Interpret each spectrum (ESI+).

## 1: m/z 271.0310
# WEAK
65.040 [C5H5+], 80.050 [C5H6N+ loss of C4H5N3O2S2], 93.053, 157.014, 158.007, 271.032 [C9H11N4O2S2+ precursor]
# MEDIUM
109.048, 116.028 [C3H6N3S+ loss of C6H5NO2S]
# STRONG
92.050 [C6H6N+ (*c1ccc(N)cc1)], 108.044 [C6H6NO+ loss of C3H5N3OS2], 156.011 [C6H6NO2S+ (*S(=O)(=O)c1ccc(N)cc1)]
Result: sulfamethizole, C9H10N4O2S2, [M+H]+, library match (level 2). SMILES Cc1nnc(NS(=O)(=O)c2ccc(N)cc2)s1. Belongs to Benzenoids / Benzene and substituted derivatives. tR 171 s.

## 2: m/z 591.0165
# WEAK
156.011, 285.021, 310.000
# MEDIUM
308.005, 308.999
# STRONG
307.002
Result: The ion is C20H18Cl2N8NaO4S2+. Likely class: Benzene and substituted derivatives. Confidence 0.97. tR 189 s.

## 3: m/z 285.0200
# WEAK
65.040 [C5H5+], 93.054, 109.048, 132.013
# MEDIUM
130.016 [C4H5ClN3+ (*Nc1ccc(Cl)nn1)], 157.014
# STRONG
92.050 [C6H6N+ (*c1ccc(N)cc1)], 108.044 [C6H6NO+ loss of C4H4ClN3OS], 156.011 [C6H6NO2S+ (*S(=O)(=O)c1ccc(N)cc1)]
Result: Putatively Sulfachloropyridazine (C10H9ClN4O2S, [M+H]+): Nc1ccc(S(=O)(=O)Nc2ccc(Cl)nn2)cc1. Compound class: Benzene and substituted derivatives. tR 190 s.

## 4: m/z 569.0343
# WEAK
92.050, 108.044 [C6H6NO+], 158.008
# MEDIUM
157.014, 286.023, 287.017
# STRONG
156.011, 285.020
Result: The ion is C20H19Cl2N8O4S2+. Likely class: Benzene and substituted derivatives. Confidence 0.99. tR 190 s.

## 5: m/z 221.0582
# WEAK
108.044, 137.017, 138.966, 141.972, 161.988, 173.082 [C9H9N4+ loss of CHCl], 201.942
# MEDIUM
74.932, 79.029 [C4H3N2+ loss of C6H7ClN2], 84.079, 90.032 [C6H4N+ loss of C4H6ClN3], 98.976, 107.061 [C6H7N2+ loss of C4H3ClN2], 108.088, 124.052, 135.043, 156.012, 158.073, 159.078, 160.989, 167.965, 169.063, 185.974, 198.011, 221.058 [C10H10ClN4+ precursor]
# STRONG
108.068, 185.081 [C10H9N4+ loss of HCl], 186.090
Result: C10H10ClN4+; most likely C10H9ClN4 as [M+H]+. No structure assigned. Confidence 0.86. tR 191 s.

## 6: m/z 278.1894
# MEDIUM
84.081 [C5H10N+ loss of C15H14], 98.974, 129.069 [C10H9+ loss of C10H15N], 141.070 [C11H9+ loss of C9H15N], 156.088, 156.891, 160.990, 178.077, 190.078, 192.092, 193.100 [C15H13+ loss of C5H11N], 203.086, 206.106, 219.113, 231.114, 232.124, 234.134
# STRONG
91.055 [C7H7+ loss of C13H17N], 105.069 [C8H9+ loss of C12H15N], 117.070 [C9H9+ loss of C11H15N], 155.085 [C12H11+ loss of C8H13N], 179.084 [C14H11+ loss of C6H13N], 191.085 [C15H11+ loss of C5H13N], 204.094, 205.100 [C16H13+ loss of C4H11N], 218.109, 233.131 [C18H17+ loss of C2H7N], 278.190 [C20H24N+ precursor]
Result: The ion is C20H24N+. Likely class: Dibenzocycloheptenes. Confidence 1.00. tR 274 s.

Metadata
MS platform: impact
Sample: time: 72 h; setting: static 24-well plate, 37 C; run type: standard
Project: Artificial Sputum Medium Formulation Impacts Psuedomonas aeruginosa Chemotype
Tags: artificial sputum medium, ASM, Biofilm
MassIVE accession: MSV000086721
